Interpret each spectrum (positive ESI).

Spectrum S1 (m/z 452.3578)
x=57.033 y=876 <C3H5O+>
x=59.049 y=433 <C3H7O+>
x=69.069 y=59 <C5H9+>
x=81.070 y=221 <C6H9+>
x=93.069 y=70 <C7H9+>
x=97.064 y=146 <C6H9O+>
x=99.080 y=455 <C6H11O+>
x=101.095 y=88 <C6H13O+>
x=113.023 y=60 <C5H5O3+>
x=115.075 y=657 <C6H11O2+>
x=117.091 y=238 <C6H13O2+>
x=121.064 y=61 <C8H9O+>
x=121.100 y=84 <C9H13+>
x=133.100 y=63 <C10H13+>
x=135.080 y=68 <C9H11O+>
x=149.023 y=151
x=157.049 y=169 <C7H9O4+>
x=157.122 y=1000 <C9H17O2+>
x=161.095 y=61 <C11H13O+>
x=163.039 y=153
x=163.112 y=59 <C11H15O+>
x=171.116 y=59 <C13H15+>
x=193.050 y=228
x=207.065 y=282
x=217.085 y=90
x=253.105 y=62
x=279.121 y=213
x=372.004 y=81
-> Ion C23H50NO7+, likely [M+NH4]+ of C23H46O7; structure open. Estimated probability 0.92. RT = 15.2 min

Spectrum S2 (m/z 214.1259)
x=57.070 y=54 <C4H9+ (*CCCC)>
x=71.085 y=108 <C5H11+ (*CCCCC)>
x=102.001 y=1000 <C3H4NOS+ (C8H16 lost)>
x=141.001 y=141
x=158.027 y=57
x=214.126 y=439 <C11H20NOS+ (precursor)>
-> Octhilinone, CCCCCCCCn1sccc1=O; C11H19NOS, [M+H]+. No standard was run. Estimated probability 0.91. RT = 15.3 min.
Ranked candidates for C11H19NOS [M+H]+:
  Octhilinone, CCCCCCCCn1sccc1=O (0.91)
  something else (0.09)

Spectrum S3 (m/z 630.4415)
x=59.049 y=488 <C3H7O+>
x=103.075 y=140 <C5H11O2+>
x=117.091 y=70 <C6H13O2+>
x=131.070 y=1000 <C6H11O3+>
-> Ion C30H64NO12+, likely [M+NH4]+ of C30H60O12; structure open. Estimated probability 0.96. RT = 15.6 min.
Ranked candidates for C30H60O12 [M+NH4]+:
  CC(O)COC(C)COC(C)COC(C)COC(C)COC(C)COC(C)COC(C)COC(C)COC(C)C(=O)O (in silico) (0.11)
  CC(O)COC(C)COC(C)COC(C)COC(C)COC(C)COC(C)COC(C)COC(C)COCCC(=O)O (0.04)
  something else (0.85)

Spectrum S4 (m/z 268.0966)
x=184.112 y=14 <C13H14N+ (C3O3 lost)>
x=212.107 y=122 <C14H14NO+ (C2O2 lost)>
x=213.110 y=18
x=227.119 y=6
x=240.102 y=22 <C15H14NO2+ (CO lost)>
x=268.097 y=1000 <C16H14NO3+ (precursor)>
-> Ion formula C16H14NO3+; adduct and structure open. Class: Coumarins and derivatives. Estimated probability 0.99. RT = 15.6 min.
Ranked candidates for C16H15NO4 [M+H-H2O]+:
  Coumarin 343, O=C(O)c1cc2cc3c4c(c2oc1=O)CCCN4CCC3 (0.30)
  something else (0.70)

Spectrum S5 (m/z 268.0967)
x=184.112 y=14 <C13H14N+ (C3O3 lost)>
x=212.107 y=137 <C14H14NO+ (C2O2 lost)>
x=213.111 y=18
x=227.119 y=6
x=240.102 y=22 <C15H14NO2+ (CO lost)>
x=268.097 y=1000 <C16H14NO3+ (precursor)>
-> Ion formula C16H14NO3+; adduct and structure open. Estimated probability 0.99. RT = 15.6 min.
Ranked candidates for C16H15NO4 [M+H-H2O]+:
  Coumarin 343, O=C(O)c1cc2cc3c4c(c2oc1=O)CCCN4CCC3 (0.30)
  something else (0.70)

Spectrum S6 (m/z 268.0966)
x=184.112 y=12 <C13H14N+ (C3O3 lost)>
x=212.107 y=127 <C14H14NO+ (C2O2 lost)>
x=213.111 y=17
x=240.102 y=24 <C15H14NO2+ (CO lost)>
x=268.097 y=1000 <C16H14NO3+ (precursor)>
-> Ion formula C16H14NO3+; adduct and structure open. Class: Coumarins and derivatives. Estimated probability 0.99. RT = 15.7 min.
Ranked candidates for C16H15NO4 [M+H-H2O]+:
  Coumarin 343, O=C(O)c1cc2cc3c4c(c2oc1=O)CCCN4CCC3 (0.30)
  something else (0.70)

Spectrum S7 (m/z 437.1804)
x=69.070 y=228 <C5H9+>
x=99.007 y=149 <C4H3O3+>
x=149.023 y=1000 <C8H5O3+>
x=167.034 y=114 <C8H7O4+>
x=185.081 y=246 <C9H13O4+>
x=217.086 y=62 <C13H13O3+>
x=235.096 y=187 <C13H15O4+>
x=237.049 y=35
x=253.107 y=455 <C13H17O5+ (C9H12O4 lost)>
x=321.171 y=36
x=337.102 y=32
x=337.139 y=51
-> Ion formula C22H29O9+; adduct and structure open. Estimated probability 0.94. RT = 15.8 min.
Ranked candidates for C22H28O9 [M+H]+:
  CC(C)(CO)COC(=O)c1ccc(C(=O)OCC(C)(C)COC(=O)C=CC(=O)O)cc1 (in silico) (0.13)
  something else (0.87)

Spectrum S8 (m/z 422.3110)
x=57.033 y=853 <C3H5O+>
x=59.049 y=155 <C3H7O+>
x=69.069 y=74 <C5H9+>
x=75.043 y=72 <C3H7O2+>
x=81.069 y=188 <C6H9+>
x=97.064 y=196 <C6H9O+>
x=99.080 y=289 <C6H11O+>
x=101.095 y=44 <C6H13O+>
x=115.075 y=1000 <C6H11O2+>
x=117.090 y=37
x=149.022 y=67 <C8H5O3+>
x=157.122 y=652 <C9H17O2+>
x=289.716 y=37
-> Ion C21H44NO7+, likely [M+NH4]+ of C21H40O7; structure open. Estimated probability 0.92. RT = 15.8 min

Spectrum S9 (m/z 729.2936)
x=195.063 y=344 <C8H12NaO4+>
x=213.073 y=124 <C8H14NaO5+>
x=281.100 y=1000 <C12H18NaO6+>
x=282.102 y=42
x=299.110 y=224 <C12H20NaO7+>
x=367.136 y=688 <C16H24NaO8+>
x=368.139 y=39
x=385.147 y=204 <C16H26NaO9+>
x=453.173 y=294
x=471.184 y=121
x=539.210 y=91
x=557.219 y=42 <C24H38NaO13+ (C8H12O4 lost)>
-> Ion C32H50NaO17+, likely [M+Na]+ of C32H50O17; structure open. Estimated probability 1.00. RT = 15.9 min.
Ranked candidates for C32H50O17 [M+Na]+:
  CC(O)CC(=O)OC(C)CC(=O)OC(C)CC(=O)OC(C)CC(=O)OC(C)CC(=O)OC(C)CC(=O)OC(C)CC(=O)OC(C)CC(=O)O (in silico) (0.23)
  something else (0.77)

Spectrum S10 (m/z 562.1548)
x=79.054 y=164 <C6H7+>
x=81.070 y=128 <C6H9+>
x=83.049 y=252 <C5H7O+>
x=83.085 y=176 <C6H11+>
x=93.069 y=135 <C7H9+>
x=94.065 y=113
x=95.049 y=222 <C6H7O+>
x=95.085 y=287 <C7H11+>
x=96.081 y=1000
x=97.065 y=249 <C6H9O+>
x=97.101 y=155 <C7H13+>
x=109.101 y=229 <C8H13+>
x=114.091 y=189
x=119.085 y=109 <C9H11+>
x=121.101 y=282 <C9H13+>
x=125.096 y=162 <C8H13O+>
x=137.096 y=151 <C9H13O+>
x=139.112 y=285 <C9H15O+>
x=145.100 y=111 <C11H13+>
x=147.080 y=108 <C10H11O+>
x=165.091 y=123 <C10H13O2+>
x=186.067 y=132 <C12H10O2+•>
x=187.015 y=117
x=228.985 y=106
x=331.069 y=118 <C16H13NO7+•>
x=349.078 y=201 <C16H15NO8+•>
x=365.093 y=120
x=446.109 y=114
-> Precursor ion composition C26H28NO13+; no structure assigned. RT = 15.9 min

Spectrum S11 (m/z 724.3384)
x=69.033 y=1000 <C4H5O+>
x=87.044 y=146 <C4H7O2+>
x=149.024 y=31
x=155.070 y=426 <C8H11O3+>
x=173.081 y=91 <C8H13O4+>
-> Ion C32H54NO17+, likely [M+NH4]+ of C32H50O17; structure open. Estimated probability 0.96. RT = 15.9 min.
Ranked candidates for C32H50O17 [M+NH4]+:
  CC(O)CC(=O)OC(C)CC(=O)OC(C)CC(=O)OC(C)CC(=O)OC(C)CC(=O)OC(C)CC(=O)OC(C)CC(=O)OC(C)CC(=O)O (in silico) (0.23)
  something else (0.77)

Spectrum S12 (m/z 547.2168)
x=149.023 y=1000 <C8H5O3+>
x=189.055 y=145 <C11H9O3+>
x=207.065 y=481 <C11H11O4+>
x=247.096 y=35
x=323.149 y=136 <C17H23O6+>
x=355.082 y=118 <C19H15O7+ (C9H20O4 lost)>
-> Best ion formula, uncertain: C28H35O11+. Estimated probability 0.58. RT = 15.9 min

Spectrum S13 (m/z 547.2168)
x=149.023 y=1000 <C8H5O3+>
x=189.055 y=149 <C11H9O3+>
x=207.065 y=486 <C11H11O4+>
x=247.096 y=41 <C14H15O4+>
x=323.149 y=125 <C17H23O6+>
x=355.081 y=92 <C19H15O7+ (C9H20O4 lost)>
-> Best ion formula, uncertain: C28H35O11+. Estimated probability 0.58. RT = 15.9 min

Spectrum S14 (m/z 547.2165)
x=149.023 y=1000 <C8H5O3+>
x=189.055 y=129 <C11H9O3+>
x=207.065 y=523 <C11H11O4+>
x=323.148 y=126 <C17H23O6+>
x=355.081 y=98 <C19H15O7+ (C9H20O4 lost)>
-> Best ion formula, uncertain: C28H35O11+. Estimated probability 0.58. RT = 16.1 min

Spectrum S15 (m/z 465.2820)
x=167.104 y=31
x=237.109 y=42 <C11H18NaO4+>
x=303.193 y=140 <C17H28NaO3+ (C7H14O4 lost)>
x=321.168 y=256 <C16H26NaO5+ (C8H16O2 lost)>
x=321.204 y=410 <C17H30NaO4+ (C7H12O3 lost)>
x=339.178 y=93 <C16H28NaO6+ (C8H14O lost)>
x=359.255 y=67 <C21H36NaO3+ (C3H6O4 lost)>
x=361.199 y=70 <C19H30NaO5+ (C5H12O2 lost)>
x=377.267 y=38
x=447.271 y=1000 <C24H40NaO6+ (H2O lost)>
x=465.282 y=885 <C24H42NaO7+ (precursor)>
-> Ion C24H42NaO7+, likely [M+Na]+ of C24H42O7; structure open. Estimated probability 0.98. RT = 16.2 min

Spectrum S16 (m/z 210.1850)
x=83.085 y=119 <C6H11+ (C7H13NO lost)>
x=128.107 y=711 <C7H14NO+ (C6H10 lost)>
x=210.185 y=1000 <C13H24NO+ (precursor)>
-> Ion C13H24NO+, likely [M+H]+ of C13H23NO; structure open. Estimated probability 0.97. RT = 16.2 min.
Ranked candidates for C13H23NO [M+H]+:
  N,N-dicyclohexylformamide, O=CN(C1CCCCC1)C1CCCCC1 (0.40)
  N-cyclohexylcyclohexanecarboxamide, O=C(NC1CCCCC1)C1CCCCC1 (0.07)
  something else (0.53)

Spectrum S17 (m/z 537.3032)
x=239.088 y=33
x=267.084 y=32
x=303.193 y=108 <C17H28NaO3+>
x=309.131 y=89 <C14H22NaO6+>
x=321.202 y=141 <C17H30NaO4+>
x=385.271 y=70 <C23H38NaO3+ (C4H8O6 lost)>
x=393.189 y=170 <C19H30NaO7+ (C8H16O2 lost)>
x=411.203 y=47
x=429.261 y=253
x=433.218 y=38
x=435.197 y=34
x=447.272 y=90
x=479.295 y=41
x=519.292 y=1000 <C27H44NaO8+ (H2O lost)>
x=537.303 y=784 <C27H46NaO9+ (precursor)>
-> Ion C27H46NaO9+, likely [M+Na]+ of C27H46O9; structure open. Estimated probability 0.98. RT = 16.4 min

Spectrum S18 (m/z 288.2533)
x=70.065 y=65 <C4H8N+>
x=88.075 y=609 <C4H10NO+>
x=106.086 y=1000 <C4H12NO2+ (C12H22O lost)>
x=227.200 y=546 <C14H27O2+ (C2H7NO lost)>
x=270.243 y=61 <C16H32NO2+ (H2O lost)>
x=288.255 y=36 <C16H34NO3+ (precursor)>
-> C16H33NO3, seen as [M+H]+. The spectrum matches Lauryl diethanolamide, CCCCCCCCCCCC(=O)N(CCO)CCO (MSI level 2). The spectrum does not place double bonds or branches. RT = 16.5 min

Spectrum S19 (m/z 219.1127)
x=131.073 y=76 <C9H9N+•>
x=158.097 y=79 <C11H12N+ (CH3NO2 lost)>
x=173.120 y=133
x=177.066 y=57 <C9H9N2O2+ (C3H6 lost)>
x=187.087 y=743 <C11H11N2O+ (CH4O lost)>
x=202.110 y=49
x=204.090 y=215 <C11H12N2O2+•>
x=205.110 y=120
x=219.113 y=1000 <C12H15N2O2+ (precursor)>
-> Ion C12H15N2O2+, likely [M+H]+ of C12H14N2O2; structure open. Estimated probability 0.95. RT = 16.5 min.
Ranked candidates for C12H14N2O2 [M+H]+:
  2,2,4-trimethyl-6-nitro-1H-quinoline, CC1=CC(C)(C)Nc2ccc([N+](=O)[O-])cc21 (0.31)
  2,2,4-trimethyl-7-nitro-1H-quinoline, CC1=CC(C)(C)Nc2cc([N+](=O)[O-])ccc21 (0.21)
  1,3,3-trimethyl-2-methylidene-5-nitroindole, C=C1N(C)c2ccc([N+](=O)[O-])cc2C1(C)C (0.06)
  something else (0.42)

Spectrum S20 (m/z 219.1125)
x=131.073 y=78 <C9H9N+•>
x=158.097 y=95 <C11H12N+ (CH3NO2 lost)>
x=173.120 y=141
x=177.066 y=59 <C9H9N2O2+ (C3H6 lost)>
x=187.087 y=773 <C11H11N2O+ (CH4O lost)>
x=188.090 y=26
x=202.110 y=41
x=204.090 y=203 <C11H12N2O2+•>
x=205.110 y=129
x=219.113 y=1000 <C12H15N2O2+ (precursor)>
-> Ion C12H15N2O2+, likely [M+H]+ of C12H14N2O2; structure open. Estimated probability 0.95. RT = 16.5 min.
Ranked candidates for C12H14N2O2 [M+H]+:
  2,2,4-trimethyl-6-nitro-1H-quinoline, CC1=CC(C)(C)Nc2ccc([N+](=O)[O-])cc21 (0.31)
  2,2,4-trimethyl-7-nitro-1H-quinoline, CC1=CC(C)(C)Nc2cc([N+](=O)[O-])ccc21 (0.21)
  1,3,3-trimethyl-2-methylidene-5-nitroindole, C=C1N(C)c2ccc([N+](=O)[O-])cc2C1(C)C (0.06)
  something else (0.42)

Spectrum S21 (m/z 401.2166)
x=83.049 y=46 <C5H7O+>
x=101.060 y=187 <C5H9O2+>
x=111.044 y=200 <C6H7O2+>
x=129.055 y=592 <C6H9O3+>
x=147.065 y=293 <C6H11O4+>
x=183.102 y=122 <C10H15O3+>
x=201.112 y=1000 <C10H17O4+>
x=202.115 y=33
x=255.159 y=54 <C14H23O4+ (C6H10O4 lost)>
x=273.170 y=75 <C14H25O5+ (C6H8O3 lost)>
x=401.218 y=57 <C20H33O8+ (precursor)>
-> Ion formula C20H33O8+; adduct and structure open. Estimated probability 1.00. RT = 16.6 min

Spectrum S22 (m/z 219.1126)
x=131.073 y=78 <C9H9N+•>
x=158.097 y=96 <C11H12N+ (CH3NO2 lost)>
x=173.120 y=136
x=177.066 y=60 <C9H9N2O2+ (C3H6 lost)>
x=187.087 y=768 <C11H11N2O+ (CH4O lost)>
x=188.090 y=29
x=202.110 y=43
x=204.089 y=201 <C11H12N2O2+•>
x=205.110 y=133
x=219.113 y=1000 <C12H15N2O2+ (precursor)>
-> Ion C12H15N2O2+, likely [M+H]+ of C12H14N2O2; structure open. Estimated probability 0.95. RT = 16.6 min.
Ranked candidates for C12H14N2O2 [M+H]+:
  2,2,4-trimethyl-6-nitro-1H-quinoline, CC1=CC(C)(C)Nc2ccc([N+](=O)[O-])cc21 (0.31)
  2,2,4-trimethyl-7-nitro-1H-quinoline, CC1=CC(C)(C)Nc2cc([N+](=O)[O-])ccc21 (0.21)
  1,3,3-trimethyl-2-methylidene-5-nitroindole, C=C1N(C)c2ccc([N+](=O)[O-])cc2C1(C)C (0.06)
  something else (0.42)

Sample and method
Source given for the study: environmental samples
MS platform: Q Exactive
Preparation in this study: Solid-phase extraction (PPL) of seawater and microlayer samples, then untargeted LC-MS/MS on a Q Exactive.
Extract: solid-phase extraction (PPL)
Material: dissolved organic matter
Setting: seaspray mesocosm
Data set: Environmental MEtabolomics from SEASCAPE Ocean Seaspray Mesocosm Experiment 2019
